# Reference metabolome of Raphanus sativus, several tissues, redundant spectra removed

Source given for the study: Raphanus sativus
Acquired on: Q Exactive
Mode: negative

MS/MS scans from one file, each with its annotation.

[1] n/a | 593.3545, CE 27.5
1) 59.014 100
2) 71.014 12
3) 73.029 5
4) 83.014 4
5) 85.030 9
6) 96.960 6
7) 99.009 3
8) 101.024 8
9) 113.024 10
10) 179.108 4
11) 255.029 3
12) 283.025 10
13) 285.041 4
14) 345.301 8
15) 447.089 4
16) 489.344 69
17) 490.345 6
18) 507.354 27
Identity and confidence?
Likely formula C29H54O12 ([M-H]-, ion C29H53O12-). (p = 0.94).
Annotated peaks: 507.354 C26H51O9- | 489.344 C26H49O8- | 345.301 C20H41O4- | 179.108 C11H15O2- | 113.024 C5H5O3- | 101.024 C4H5O3- | 85.030 C4H5O2- | 83.014 C4H3O2- | 73.029 C3H5O2- | 71.014 C3H3O2- | 59.014 C2H3O2-

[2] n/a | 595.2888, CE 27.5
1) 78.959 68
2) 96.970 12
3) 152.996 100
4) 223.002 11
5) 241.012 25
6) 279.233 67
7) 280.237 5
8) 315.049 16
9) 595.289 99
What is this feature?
[M-H]- of LPI 18:2, C27H49O12P (rule-based lipid annotation). The chain is known only by its carbons and double bonds.
Annotated peaks: 595.289 C27H48O12P- precursor | 315.049 C9H16O10P- | 279.233 C18H31O2- | 241.012 C6H10O8P- | 223.002 C6H8O7P- | 152.996 C3H6O5P- | 96.970 H2O4P- | 78.959 O3P-

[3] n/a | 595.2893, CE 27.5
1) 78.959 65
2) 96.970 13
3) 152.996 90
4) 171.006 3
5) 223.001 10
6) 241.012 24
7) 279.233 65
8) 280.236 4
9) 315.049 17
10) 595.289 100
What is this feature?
lysophosphatidylinositol; LPI 18:2; C27H49O12P; [M-H]-. Double-bond position and branching are not determined.
Annotated peaks: 595.289 C27H48O12P- precursor | 315.049 C9H16O10P- | 279.233 C18H31O2- | 241.012 C6H10O8P- | 223.001 C6H8O7P- | 152.996 C3H6O5P- | 96.970 H2O4P- | 78.959 O3P-

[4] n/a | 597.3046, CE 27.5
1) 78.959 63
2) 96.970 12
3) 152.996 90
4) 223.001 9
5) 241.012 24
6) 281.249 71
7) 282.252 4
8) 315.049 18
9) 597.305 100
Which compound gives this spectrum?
Level 3: LPI 18:1 | C27H51O12P | [M-H]-.
Annotated peaks: 597.305 C27H50O12P- precursor | 315.049 C9H16O10P- | 281.249 C18H33O2- | 241.012 C6H10O8P- | 223.001 C6H8O7P- | 152.996 C3H6O5P- | 96.970 H2O4P- | 78.959 O3P-

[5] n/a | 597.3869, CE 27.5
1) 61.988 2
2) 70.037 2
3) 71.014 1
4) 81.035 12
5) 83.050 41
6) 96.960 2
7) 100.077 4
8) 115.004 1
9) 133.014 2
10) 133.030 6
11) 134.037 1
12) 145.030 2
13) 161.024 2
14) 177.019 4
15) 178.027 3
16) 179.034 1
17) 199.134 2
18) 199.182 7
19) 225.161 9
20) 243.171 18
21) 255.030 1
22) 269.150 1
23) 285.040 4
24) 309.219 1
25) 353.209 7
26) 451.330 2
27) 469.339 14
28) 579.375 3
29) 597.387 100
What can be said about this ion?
Likely formula C30H54N4O8 ([M-H]-, ion C30H53N4O8-). Class: Fatty Acyls. (p = 0.97).
Annotated peaks: 597.387 C30H53N4O8- precursor | 451.330 C24H43N4O4- | 353.209 C18H29N2O5- | 243.171 C12H23N2O3- | 225.161 C12H21N2O2- | 199.182 C11H23N2O- | 199.134 C11H19O3- | 178.027 C7H4N3O3- | 161.024 C9H5O3- | 145.030 C9H5O2- | 133.030 C8H5O2- | 133.014 C4H5O5- | 100.077 C5H10NO- | 83.050 C5H7O- | 81.035 C5H5O-
Structure candidates for C30H54N4O8 [M-H]-, most likely first: O=C(O)CCCCC(=O)NCCCCCCNC(=O)CCCCC(=O)NCCCCCCNC(=O)CCCCC(=O)O (in silico), p=16% | O=C(O)CCCCCNC(=O)CCCCCNC(=O)CCCCCNC(=O)CCCCCNC(=O)CCCCC(=O)O, p=7% | something else, p=77%

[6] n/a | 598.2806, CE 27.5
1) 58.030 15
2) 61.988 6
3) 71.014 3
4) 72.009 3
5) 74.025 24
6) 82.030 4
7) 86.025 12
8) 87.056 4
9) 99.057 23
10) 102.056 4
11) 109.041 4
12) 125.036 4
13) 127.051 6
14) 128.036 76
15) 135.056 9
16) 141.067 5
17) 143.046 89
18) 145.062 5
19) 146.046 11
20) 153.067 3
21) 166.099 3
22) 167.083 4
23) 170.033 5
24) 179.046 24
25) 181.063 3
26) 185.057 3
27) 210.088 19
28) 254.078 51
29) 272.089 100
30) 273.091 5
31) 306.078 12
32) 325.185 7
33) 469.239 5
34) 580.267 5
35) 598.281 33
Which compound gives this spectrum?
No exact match. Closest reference: 14,15-LTC4 (LMFA03020031), CCCCCC(O)C(C=CC=CC=CCC=CCCCC(=O)O)SCC(N=C(O)CCC(N)C(=O)O)C(O)=NCC(=O)O ([M-H]- 624.2960), shifted by -26.0157 (-C2H2). 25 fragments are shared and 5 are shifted. Ion C28H44N3O9S-, neutral C28H45N3O9S. Suggests C2H2 fewer. The scaffold is a hypothesis.
Annotated peaks: 598.281 C28H44N3O9S- precursor | 469.239 C23H37N2O6S- | 325.185 C18H29O3S- | 254.078 C10H12N3O5- | 210.088 C9H12N3O3- | 185.057 C7H9N2O4- | 181.063 C8H9N2O3- | 179.046 C8H7N2O3- | 167.083 C8H11N2O2- | 166.099 C8H12N3O- | 153.067 C7H9N2O2- | 146.046 C5H8NO4- | 145.062 C5H9N2O3- | 143.046 C5H7N2O3- | 141.067 C6H9N2O2- | 135.056 C7H7N2O- | 128.036 C5H6NO3- | 127.051 C5H7N2O2- | 125.036 C5H5N2O2- | 109.041 C5H5N2O- | 102.056 C4H8NO2- | 99.057 C4H7N2O- | 87.056 C3H7N2O- | 86.025 C3H4NO2- | 74.025 C2H4NO2- | 58.030 C2H4NO-

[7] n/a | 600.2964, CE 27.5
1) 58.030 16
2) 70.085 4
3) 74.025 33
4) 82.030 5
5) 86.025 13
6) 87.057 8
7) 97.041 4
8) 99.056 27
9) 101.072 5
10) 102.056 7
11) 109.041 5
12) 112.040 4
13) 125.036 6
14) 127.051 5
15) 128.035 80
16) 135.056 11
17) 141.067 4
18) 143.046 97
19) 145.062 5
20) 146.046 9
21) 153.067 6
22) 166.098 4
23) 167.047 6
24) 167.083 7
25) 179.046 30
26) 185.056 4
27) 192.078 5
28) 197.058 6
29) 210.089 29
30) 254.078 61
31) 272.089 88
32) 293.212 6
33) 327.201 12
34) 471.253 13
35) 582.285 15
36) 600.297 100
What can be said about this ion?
Likely formula C28H47N3O9S ([M-H]-, ion C28H46N3O9S-). Class: Carboxylic acids and derivatives. (p = 0.98).
Annotated peaks: 600.297 C28H46N3O9S- precursor | 471.253 C23H39N2O6S- | 327.201 C18H31O3S- | 293.212 C18H29O3- | 272.089 C10H14N3O6- | 254.078 C10H12N3O5- | 210.089 C9H12N3O3- | 197.058 C8H9N2O4- | 192.078 C9H10N3O2- | 179.046 C8H7N2O3- | 167.083 C8H11N2O2- | 167.047 C7H7N2O3- | 166.098 C8H12N3O- | 153.067 C7H9N2O2- | 146.046 C5H8NO4- | 145.062 C5H9N2O3- | 143.046 C5H7N2O3- | 141.067 C6H9N2O2- | 135.056 C7H7N2O- | 128.035 C5H6NO3- | 127.051 C5H7N2O2- | 125.036 C5H5N2O2- | 112.040 C5H6NO2- | 109.041 C5H5N2O- | 102.056 C4H8NO2- | 101.072 C4H9N2O- | 99.056 C4H7N2O- | 97.041 C4H5N2O- | 87.057 C3H7N2O- | 86.025 C3H4NO2- | 82.030 C4H4NO- | 74.025 C2H4NO2- | 58.030 C2H4NO-

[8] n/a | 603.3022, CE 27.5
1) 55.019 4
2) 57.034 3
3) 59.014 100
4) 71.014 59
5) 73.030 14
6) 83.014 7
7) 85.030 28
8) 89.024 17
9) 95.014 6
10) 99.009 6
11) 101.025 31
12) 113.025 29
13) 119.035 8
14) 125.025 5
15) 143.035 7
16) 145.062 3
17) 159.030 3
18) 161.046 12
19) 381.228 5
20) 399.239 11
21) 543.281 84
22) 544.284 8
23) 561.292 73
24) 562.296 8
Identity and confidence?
The ion is C29H47O13-. (p = 0.99).
Annotated peaks: 561.292 C27H45O12- | 543.281 C27H43O11- | 399.239 C21H35O7- | 161.046 C6H9O5- | 143.035 C6H7O4- | 125.025 C6H5O3- | 119.035 C4H7O4- | 113.025 C5H5O3- | 101.025 C4H5O3- | 99.009 C4H3O3- | 95.014 C5H3O2- | 89.024 C3H5O3- | 85.030 C4H5O2- | 83.014 C4H3O2- | 73.030 C3H5O2- | 71.014 C3H3O2- | 59.014 C2H3O2-

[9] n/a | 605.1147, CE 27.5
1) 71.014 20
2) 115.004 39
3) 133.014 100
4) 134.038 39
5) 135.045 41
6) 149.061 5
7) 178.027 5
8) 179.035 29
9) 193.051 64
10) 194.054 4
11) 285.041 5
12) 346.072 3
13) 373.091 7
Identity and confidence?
Formula only (level 4): C27H26O16, [M-H]-.
Annotated peaks: 285.041 C15H9O6- | 193.051 C10H9O4- | 179.035 C9H7O4- | 149.061 C9H9O2- | 135.045 C8H7O2- | 134.038 C8H6O2-• | 133.014 C4H5O5- | 115.004 C4H3O4- | 71.014 C3H3O2-

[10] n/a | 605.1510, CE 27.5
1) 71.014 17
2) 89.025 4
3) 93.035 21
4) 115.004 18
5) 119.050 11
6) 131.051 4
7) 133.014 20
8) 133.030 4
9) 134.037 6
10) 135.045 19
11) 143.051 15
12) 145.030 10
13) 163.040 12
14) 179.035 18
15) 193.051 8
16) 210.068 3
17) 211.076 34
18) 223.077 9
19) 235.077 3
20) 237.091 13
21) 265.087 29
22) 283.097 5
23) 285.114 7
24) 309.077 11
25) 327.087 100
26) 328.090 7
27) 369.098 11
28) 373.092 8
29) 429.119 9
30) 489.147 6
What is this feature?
Likely formula C28H30O15 ([M-H]-, ion C28H29O15-). (p = 0.94).
Annotated peaks: 327.087 C18H15O6- | 309.077 C18H13O5- | 285.114 C17H17O4- | 265.087 C17H13O3- | 223.077 C15H11O2- | 211.076 C14H11O2- | 193.051 C10H9O4- | 179.035 C9H7O4- | 163.040 C9H7O3- | 145.030 C9H5O2- | 143.051 C10H7O- | 135.045 C8H7O2- | 133.030 C8H5O2- | 133.014 C4H5O5- | 119.050 C8H7O- | 115.004 C4H3O4- | 93.035 C6H5O- | 71.014 C3H3O2-

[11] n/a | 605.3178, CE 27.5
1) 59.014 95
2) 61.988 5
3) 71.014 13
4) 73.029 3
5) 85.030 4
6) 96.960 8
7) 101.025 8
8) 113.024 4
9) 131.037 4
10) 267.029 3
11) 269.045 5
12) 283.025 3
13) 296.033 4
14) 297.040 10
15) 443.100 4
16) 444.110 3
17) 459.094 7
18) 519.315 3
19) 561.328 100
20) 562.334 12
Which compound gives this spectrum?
Likely formula C29H50O13 ([M-H]-, ion C29H49O13-). Class: Prenol lipids. (p = 0.92).
Annotated peaks: 561.328 C28H49O11- | 269.045 C15H9O5- | 113.024 C5H5O3- | 101.025 C4H5O3- | 85.030 C4H5O2- | 71.014 C3H3O2- | 59.014 C2H3O2-

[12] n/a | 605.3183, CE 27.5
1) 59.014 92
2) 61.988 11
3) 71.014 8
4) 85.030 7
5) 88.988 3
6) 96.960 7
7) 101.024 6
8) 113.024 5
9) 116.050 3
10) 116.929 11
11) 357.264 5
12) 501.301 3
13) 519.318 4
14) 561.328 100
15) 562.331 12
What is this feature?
The ion is C29H49O13-. Class: Prenol lipids. (p = 0.95).
Annotated peaks: 561.328 C28H49O11- | 519.318 C26H47O10- | 113.024 C5H5O3- | 101.024 C4H5O3- | 85.030 C4H5O2- | 71.014 C3H3O2- | 59.014 C2H3O2-

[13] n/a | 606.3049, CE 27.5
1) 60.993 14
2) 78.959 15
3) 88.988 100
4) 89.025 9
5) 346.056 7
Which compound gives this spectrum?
Ion C28H49NO11P-; neutral C28H50NO11P, RDBE 5; structure open.
Annotated peaks: 346.056 C9H17NO11P- | 89.025 C3H5O3- | 88.988 C2HO4- | 78.959 O3P- | 60.993 CHO3-

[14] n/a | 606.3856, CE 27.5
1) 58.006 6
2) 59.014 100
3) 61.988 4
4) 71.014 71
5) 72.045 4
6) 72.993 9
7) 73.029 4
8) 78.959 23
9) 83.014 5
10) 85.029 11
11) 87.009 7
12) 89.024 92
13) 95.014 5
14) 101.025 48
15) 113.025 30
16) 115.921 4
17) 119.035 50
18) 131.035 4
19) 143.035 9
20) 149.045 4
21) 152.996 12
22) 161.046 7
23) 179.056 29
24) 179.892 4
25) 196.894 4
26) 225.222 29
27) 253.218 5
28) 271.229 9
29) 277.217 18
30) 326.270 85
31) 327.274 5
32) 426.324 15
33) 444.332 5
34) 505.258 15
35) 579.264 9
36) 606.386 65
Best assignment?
Likely formula C30H57NO11 ([M-H]-, ion C30H56NO11-). (p = 0.91).
Annotated peaks: 606.386 C30H56NO11- precursor | 426.324 C24H44NO5- | 326.270 C19H36NO3- | 271.229 C16H31O3- | 253.218 C16H29O2- | 225.222 C15H29O- | 179.056 C6H11O6- | 161.046 C6H9O5- | 143.035 C6H7O4- | 119.035 C4H7O4- | 113.025 C5H5O3- | 101.025 C4H5O3- | 95.014 C5H3O2- | 89.024 C3H5O3- | 87.009 C3H3O3- | 85.029 C4H5O2- | 83.014 C4H3O2- | 72.993 C2HO3- | 72.045 C3H6NO- | 71.014 C3H3O2- | 59.014 C2H3O2-

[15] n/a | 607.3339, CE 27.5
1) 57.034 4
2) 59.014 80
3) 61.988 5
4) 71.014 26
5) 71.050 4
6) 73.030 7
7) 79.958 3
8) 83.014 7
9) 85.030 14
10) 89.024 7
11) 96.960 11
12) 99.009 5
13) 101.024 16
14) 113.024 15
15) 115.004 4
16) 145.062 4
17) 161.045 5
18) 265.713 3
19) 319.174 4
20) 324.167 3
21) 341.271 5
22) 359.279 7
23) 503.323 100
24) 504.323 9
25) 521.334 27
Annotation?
Likely formula C29H52O13 ([M-H]-, ion C29H51O13-). (p = 0.92).
Annotated peaks: 521.334 C26H49O10- | 503.323 C26H47O9- | 341.271 C20H37O4- | 161.045 C6H9O5- | 115.004 C4H3O4- | 113.024 C5H5O3- | 101.024 C4H5O3- | 99.009 C4H3O3- | 89.024 C3H5O3- | 85.030 C4H5O2- | 83.014 C4H3O2- | 73.030 C3H5O2- | 71.014 C3H3O2- | 59.014 C2H3O2-

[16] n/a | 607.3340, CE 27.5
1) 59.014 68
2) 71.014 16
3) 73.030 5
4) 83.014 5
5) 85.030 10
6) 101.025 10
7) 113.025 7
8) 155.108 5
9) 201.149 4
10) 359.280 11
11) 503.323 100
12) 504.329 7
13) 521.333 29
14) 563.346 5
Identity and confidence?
Likely formula C29H52O13 ([M-H]-, ion C29H51O13-). (p = 0.93).
Annotated peaks: 563.346 C28H51O11- | 521.333 C26H49O10- | 503.323 C26H47O9- | 155.108 C9H15O2- | 113.025 C5H5O3- | 101.025 C4H5O3- | 85.030 C4H5O2- | 83.014 C4H3O2- | 73.030 C3H5O2- | 71.014 C3H3O2- | 59.014 C2H3O2-

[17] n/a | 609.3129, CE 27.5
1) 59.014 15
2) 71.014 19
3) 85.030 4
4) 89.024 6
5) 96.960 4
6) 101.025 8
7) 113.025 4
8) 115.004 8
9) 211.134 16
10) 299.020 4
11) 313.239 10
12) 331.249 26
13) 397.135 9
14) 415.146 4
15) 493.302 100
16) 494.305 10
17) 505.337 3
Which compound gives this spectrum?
The ion is C28H49O14-. (p = 0.97).
Annotated peaks: 493.302 C24H45O10- | 415.146 C15H27O13- | 397.135 C15H25O12- | 331.249 C18H35O5- | 313.239 C18H33O4- | 211.134 C12H19O3- | 115.004 C4H3O4- | 113.025 C5H5O3- | 101.025 C4H5O3- | 89.024 C3H5O3- | 71.014 C3H3O2- | 59.014 C2H3O2-

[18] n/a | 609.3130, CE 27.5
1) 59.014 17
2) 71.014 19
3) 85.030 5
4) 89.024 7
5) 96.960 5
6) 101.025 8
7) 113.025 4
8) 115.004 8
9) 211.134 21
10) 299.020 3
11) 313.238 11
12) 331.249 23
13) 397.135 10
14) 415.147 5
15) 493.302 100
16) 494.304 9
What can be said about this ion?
Likely formula C28H50O14 ([M-H]-, ion C28H49O14-). (p = 0.94).
Annotated peaks: 493.302 C24H45O10- | 415.147 C15H27O13- | 313.238 C18H33O4- | 211.134 C12H19O3- | 115.004 C4H3O4- | 101.025 C4H5O3- | 89.024 C3H5O3- | 85.030 C4H5O2- | 71.014 C3H3O2- | 59.014 C2H3O2-
